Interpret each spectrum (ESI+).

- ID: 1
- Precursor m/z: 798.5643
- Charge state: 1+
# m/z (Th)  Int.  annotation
86.0968  4  C5H12N+
104.1073  1
124.9997  2
184.0730  100  C5H15NO4P+
626.5206  6
798.5641  7  C44H81NO9P+ precursor
//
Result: [M+H]+ of PC 36:4;O, C44H80NO9P. RT 447 s. Energy setting: 25.

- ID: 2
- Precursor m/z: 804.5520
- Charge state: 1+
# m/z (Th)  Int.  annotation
86.0969  5  C5H12N+
124.9997  2
184.0730  100  C5H15NO4P+
804.5527  4  C46H79NO8P+ precursor
//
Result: C46H79NO8P+; most likely C46H78NO8P as [M+H]+. No structure assigned. Likely class: Glycerophospholipids. RT 447 s. Energy setting: 25.

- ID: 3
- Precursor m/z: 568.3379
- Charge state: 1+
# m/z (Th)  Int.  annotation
86.0969  4  C5H12N+
104.1072  8  C5H14NO+
125.0000  2
184.0730  100  C5H15NO4P+
256.2625  2
257.2664  2
301.2295  1
338.3407  2
339.3449  2
550.3311  2
568.3399  5  C30H51NO7P+ precursor
//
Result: Lipid: LPC 22:6 (C30H50NO7P, [M+H]+). RT 448 s. Energy setting: 25.

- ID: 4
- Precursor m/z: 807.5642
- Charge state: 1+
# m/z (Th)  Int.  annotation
86.0969  5  C5H12N+
87.1003  1
124.9998  3
184.0731  100  C5H15NO4P+
185.0765  24
186.0775  12
187.0809  1
807.5660  6  C45H80N2O8P+ precursor
//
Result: Ion formula C45H80N2O8P+; adduct and structure open. Another ion of the same compound would help confirm this. RT 448 s. Energy setting: 25.

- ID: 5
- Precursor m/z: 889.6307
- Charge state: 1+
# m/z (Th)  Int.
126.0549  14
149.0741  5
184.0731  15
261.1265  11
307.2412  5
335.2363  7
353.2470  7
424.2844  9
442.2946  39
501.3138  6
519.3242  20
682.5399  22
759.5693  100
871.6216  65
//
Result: Unassigned. RT 449 s. Energy setting: 25.

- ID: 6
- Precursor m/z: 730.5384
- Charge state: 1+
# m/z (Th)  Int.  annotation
86.0968  4
124.9997  2
184.0730  100  C5H15NO4P+
730.5370  4  C40H77NO8P+ precursor
//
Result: Ion formula C40H77NO8P+; adduct and structure open. Likely class: Glycerophospholipids. RT 449 s. Energy setting: 25.

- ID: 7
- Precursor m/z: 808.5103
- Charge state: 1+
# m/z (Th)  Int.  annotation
81.0703  6  C6H9+
91.0546  6  C7H7+
93.0702  4  C7H9+
95.0859  8  C7H11+
105.0701  3
109.1014  4  C8H13+
119.0855  4
131.0853  4
184.0730  56
185.0765  6
186.0771  4
239.2363  4
313.2730  7  C19H37O3+
623.5024  100
//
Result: phosphatidylserine; PS 38:6; C44H74NO10P; [M+H]+. RT 450 s. Energy setting: 25.

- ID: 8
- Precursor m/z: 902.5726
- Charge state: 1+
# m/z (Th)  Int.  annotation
81.0703  6  C6H9+
83.0859  3
91.0544  3
93.0703  3
95.0859  7  C7H11+
109.1013  4
119.0855  3
121.1011  3
131.0854  3
313.2734  5  C19H37O3+
339.2886  13  C21H39O3+
599.5024  5  C39H67O4+
603.5331  9  C39H71O4+
625.5181  100
//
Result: [M+NH4]+ of PI 38:5, C47H81O13P (rule-based lipid annotation). RT 450 s. Energy setting: 25.

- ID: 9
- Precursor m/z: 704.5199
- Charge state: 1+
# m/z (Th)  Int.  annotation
86.0968  3
124.9998  2
184.0730  100  C5H15NO4P+
185.0762  2
186.0776  1
704.5233  4  C38H75NO8P+ precursor
//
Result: Lipid: PC 30:1 (C38H74NO8P, [M+H]+). RT 450 s. Energy setting: 25.

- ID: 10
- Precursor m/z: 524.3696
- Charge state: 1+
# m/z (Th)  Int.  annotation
86.0967  6  C5H12N+
104.1072  68  C5H14NO+
124.9999  2
184.0731  100  C5H15NO4P+
258.1095  2
301.2101  1
301.2454  1
341.3044  3
506.3606  15  C26H53NO6P+ loss of H2O
524.3702  44  C26H55NO7P+ precursor
//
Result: Level 3: LPC 18:0 | C26H54NO7P | [M+H]+. RT 450 s. Energy setting: 25.

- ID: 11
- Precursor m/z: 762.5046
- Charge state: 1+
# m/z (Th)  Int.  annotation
79.0547  4  C6H7+
81.0704  7  C6H9+
91.0545  5  C7H7+
93.0702  5  C7H9+
95.0858  6  C7H11+
105.0701  3
107.0857  3
119.0856  4
121.1011  5  C9H13+
131.0854  4
135.1166  4
237.2207  5  C16H29O+
311.2578  5  C19H35O3+
621.4867  100
//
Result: [M+H]+ of PE 38:7, C43H72NO8P (rule-based lipid annotation). RT 451 s. Energy setting: 25.

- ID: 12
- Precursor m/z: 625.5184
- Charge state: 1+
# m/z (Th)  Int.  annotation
79.0547  12  C6H7+
81.0703  25  C6H9+
83.0860  12  C6H11+
91.0546  17  C7H7+
93.0701  15  C7H9+
95.0859  28  C7H11+
97.1014  9  C7H13+
105.0700  12  C8H9+
109.1013  14  C8H13+
119.0856  13  C9H11+
121.1012  11  C9H13+
131.0855  10  C10H11+
339.2885  36  C21H39O3+
625.5176  100  C41H69O4+ precursor
//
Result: Ion formula C41H69O4+; adduct and structure open. Likely class: Glycerolipids. RT 451 s. Energy setting: 25.

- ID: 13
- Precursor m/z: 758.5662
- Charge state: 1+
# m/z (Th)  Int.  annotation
86.0967  3
124.9997  2
184.0730  100  C5H15NO4P+
185.0765  2
186.0771  2
301.2264  1
758.5678  5  C42H81NO8P+ precursor
//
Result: PC 34:2, C42H80NO8P, [M+H]+; phosphatidylcholine by its class-specific fragments. RT 451 s. Energy setting: 25.

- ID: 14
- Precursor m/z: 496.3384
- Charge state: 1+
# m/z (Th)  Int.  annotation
86.0968  6  C5H12N+
89.0602  1
104.1072  72  C5H14NO+
124.9995  1
184.0730  100  C5H15NO4P+
258.1096  2
313.2727  4
419.2542  1
478.3283  13  C24H49NO6P+ loss of H2O
496.3385  42  C24H51NO7P+ precursor
//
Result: lysophosphatidylcholine; LPC 16:0; C24H50NO7P; [M+H]+. RT 452 s. Energy setting: 25.

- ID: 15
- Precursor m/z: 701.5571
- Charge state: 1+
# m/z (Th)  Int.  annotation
86.0968  3
124.9997  2
184.0729  100  C5H15NO4P+
//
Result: C39H78N2O6P+; most likely C39H77N2O6P as [M+H]+. No structure assigned. Likely class: Sphingolipids. RT 452 s. Energy setting: 25.

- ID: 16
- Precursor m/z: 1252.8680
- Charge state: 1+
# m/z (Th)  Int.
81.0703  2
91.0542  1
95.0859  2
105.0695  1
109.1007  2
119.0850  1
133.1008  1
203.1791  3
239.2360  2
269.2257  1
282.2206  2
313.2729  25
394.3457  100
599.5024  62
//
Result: Unknown. RT 453 s. Energy setting: 25.

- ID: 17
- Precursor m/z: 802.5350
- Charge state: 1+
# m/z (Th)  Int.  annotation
86.0968  18  C5H12N+
146.9814  34  C2H5NaO4P+
154.8594  1
184.0729  22
311.2573  6
439.2220  1
489.2359  3
597.4874  8
619.4683  100
743.4606  42  C41H69NaO8P+ loss of C3H9N
802.5341  36  C44H78NNaO8P+ precursor
//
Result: C44H78NNaO8P+; most likely C44H78NO8P as [M+Na]+. No structure assigned. Likely class: Glycerophospholipids. RT 453 s. Energy setting: 25.

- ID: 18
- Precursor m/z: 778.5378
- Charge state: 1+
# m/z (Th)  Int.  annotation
86.0967  5  C5H12N+
124.9996  2
184.0729  100  C5H15NO4P+
185.0761  2
186.0775  1
778.5373  5  C44H77NO8P+ precursor
//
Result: Lipid: PC 36:6 (C44H76NO8P, [M+H]+). RT 453 s. Energy setting: 25.

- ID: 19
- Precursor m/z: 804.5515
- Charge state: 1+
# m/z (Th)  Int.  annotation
86.0968  4  C5H12N+
124.9997  2
184.0729  100  C5H15NO4P+
804.5521  4  C46H79NO8P+ precursor
//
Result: C46H79NO8P+; most likely C46H78NO8P as [M+H]+. No structure assigned. Likely class: Glycerophospholipids. RT 455 s. Energy setting: 25.

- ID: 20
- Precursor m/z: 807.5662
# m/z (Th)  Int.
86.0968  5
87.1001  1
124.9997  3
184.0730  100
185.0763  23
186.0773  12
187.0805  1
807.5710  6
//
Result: No annotation. RT 455 s. Energy setting: 25.

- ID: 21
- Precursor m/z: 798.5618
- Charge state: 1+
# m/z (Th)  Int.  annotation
86.0968  4  C5H12N+
104.1070  1
124.9997  2
184.0729  100  C5H15NO4P+
798.5622  9  C44H81NO9P+ precursor
//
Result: [M+H]+ of PC 36:4;O, C44H80NO9P. RT 456 s. Energy setting: 25.

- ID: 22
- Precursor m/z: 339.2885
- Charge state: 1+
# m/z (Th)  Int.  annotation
81.0703  11  C6H9+
83.0859  13  C6H11+
93.0701  3  C7H9+
95.0857  13  C7H11+
97.1015  11  C7H13+
107.0856  4  C8H11+
109.1013  9  C8H13+
111.1166  6  C8H15+
121.1011  8  C9H13+
135.1166  8  C10H15+
149.1324  5  C11H17+ loss of C10H22O3
247.2411  4
301.2134  7
339.2885  100  C21H39O3+ precursor
//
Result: Ion formula C21H39O3+; adduct and structure open. Likely class: Glycerolipids. Possibly formed in the source. RT 457 s. Energy setting: 25.

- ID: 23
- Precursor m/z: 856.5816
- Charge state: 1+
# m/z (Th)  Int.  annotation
86.0968  4  C5H12N+
124.9997  2
184.0729  100  C5H15NO4P+
856.5843  4  C50H83NO8P+ precursor
//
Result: [M+H]+ of PC 42:9, C50H82NO8P. RT 458 s. Energy setting: 25.

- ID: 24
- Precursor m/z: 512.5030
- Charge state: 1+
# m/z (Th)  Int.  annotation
89.0598  1
102.0914  1
128.1198  1
128.1314  1
133.0861  1
200.2005  1
228.2317  6  C14H30NO+
256.2628  27  C16H34NO+
274.2735  1  C16H36NO2+
283.2625  20  C18H35O2+
301.2426  1
311.2934  5
339.3261  1
512.5027  100  C32H66NO3+ precursor
//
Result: Ion formula C32H66NO3+; adduct and structure open. RT 458 s. Energy setting: 25.

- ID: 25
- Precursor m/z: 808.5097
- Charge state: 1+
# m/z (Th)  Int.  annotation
79.0546  3
81.0703  5  C6H9+
86.0969  5
91.0545  5  C7H7+
93.0702  4  C7H9+
95.0858  7  C7H11+
105.0701  3
109.1012  4
131.0854  4
184.0730  100
185.0764  21
186.0773  14
313.2730  6  C19H37O3+
623.5023  81
//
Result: PS 38:6, C44H74NO10P, [M+H]+; phosphatidylserine by its class-specific fragments. RT 458 s. Energy setting: 25.

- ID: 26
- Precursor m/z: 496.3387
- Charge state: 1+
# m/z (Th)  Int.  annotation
86.0968  6  C5H12N+
104.1072  72  C5H14NO+
125.0000  1
184.0730  100  C5H15NO4P+
240.2677  1
258.1098  2
283.1746  1
301.2179  1
313.2728  3
478.3283  14  C24H49NO6P+ loss of H2O
496.3388  43  C24H51NO7P+ precursor
//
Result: Lipid: LPC 16:0 (C24H50NO7P, [M+H]+). The spectrum gives chain length, not branching or attachment site. RT 459 s. Energy setting: 25.

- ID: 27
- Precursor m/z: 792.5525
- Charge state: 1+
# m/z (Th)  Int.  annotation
86.0968  5  C5H12N+
124.9997  2
184.0730  100  C5H15NO4P+
792.5528  4  C45H79NO8P+ precursor
//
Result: Tentative composition C45H79NO8P+. RT 460 s. Energy setting: 25.

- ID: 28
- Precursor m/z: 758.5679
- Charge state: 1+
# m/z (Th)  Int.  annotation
86.0968  3
124.9999  2
184.0731  100  C5H15NO4P+
185.0760  1
285.2416  1
547.4731  1
758.5695  5  C42H81NO8P+ precursor
//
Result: Level 3: PC 34:2 | C42H80NO8P | [M+H]+. RT 460 s. Energy setting: 25.

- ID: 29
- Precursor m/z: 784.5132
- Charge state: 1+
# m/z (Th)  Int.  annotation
81.0703  8  C6H9+
91.0546  6  C7H7+
95.0858  10  C7H11+
119.0855  7  C9H11+
133.1010  5  C10H13+
164.0079  7
184.0730  72
185.0765  18
186.0774  16
203.1791  9  C15H23+
313.2728  62
599.5024  100  C39H67O4+ loss of C3H8NO6P
643.4677  19
741.4439  5
//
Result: Level 3: PS 36:4 | C42H74NO10P | [M+H]+. RT 460 s. Energy setting: 25.

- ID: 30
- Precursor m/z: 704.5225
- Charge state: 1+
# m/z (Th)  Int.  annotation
86.0968  3
125.0000  2
184.0730  100  C5H15NO4P+
211.0864  2
704.5211  4  C38H75NO8P+ precursor
//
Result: [M+H]+ of PC 30:1, C38H74NO8P. RT 461 s. Energy setting: 25.

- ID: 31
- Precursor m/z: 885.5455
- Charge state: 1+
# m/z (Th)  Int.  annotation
81.0703  10  C6H9+
91.0545  8  C7H7+
93.0702  6  C7H9+
95.0859  13  C7H11+
107.0857  6  C8H11+
109.1013  8  C8H13+
119.0855  8  C9H11+
121.1012  7  C9H13+
133.1010  7  C10H13+
203.1791  9  C15H23+
265.2519  6
269.2257  7  C20H29+
339.2885  73  C21H39O3+
625.5182  100
//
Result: C47H82O13P+; most likely C47H81O13P as [M+H]+. No structure assigned. Likely class: Glycerophospholipids. RT 461 s. Energy setting: 25.

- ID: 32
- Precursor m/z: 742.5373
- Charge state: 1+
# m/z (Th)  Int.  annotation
86.0968  4
124.9996  2
184.0730  100  C5H15NO4P+
742.5376  4  C41H77NO8P+ precursor
//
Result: C41H77NO8P+; most likely C41H76NO8P as [M+H]+. No structure assigned. Likely class: Glycerophospholipids. RT 461 s. Energy setting: 25.

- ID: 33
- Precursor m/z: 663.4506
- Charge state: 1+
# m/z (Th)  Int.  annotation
301.2162  2
383.1397  3  C22H24O4P+
439.2021  21  C26H32O4P+
495.2651  100  C30H40O4P+ loss of C12H24
522.4586  3
551.3276  71  C34H48O4P+ loss of C8H16
551.4267  2
607.3907  39  C38H56O4P+ loss of C4H8
663.4545  10  C42H64O4P+ precursor
//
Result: Putatively Tris(2,4-di-tert-butylphenyl)phosphate (C42H63O4P, [M+H]+): CC(C)(C)c1ccc(OP(=O)(Oc2ccc(C(C)(C)C)cc2C(C)(C)C)Oc2ccc(C(C)(C)C)cc2C(C)(C)C)c(C(C)(C)C)c1. Compound class: Organic phosphoric acids and derivatives. RT 462 s. Energy setting: 25.

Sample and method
Organism or sample type: Mus musculus
Mass spectrometer: Thermo Q Exactive Plus Orbitrap
This injection: treatment: 24 h fasting, no NAC; material: liver; genotype: wild type; method: positive mode, reversed phase C18; chromatography: Reversed phase; ACQUITY UPLC CSH C18 (100 x 2.1mm,1.7um)
Title: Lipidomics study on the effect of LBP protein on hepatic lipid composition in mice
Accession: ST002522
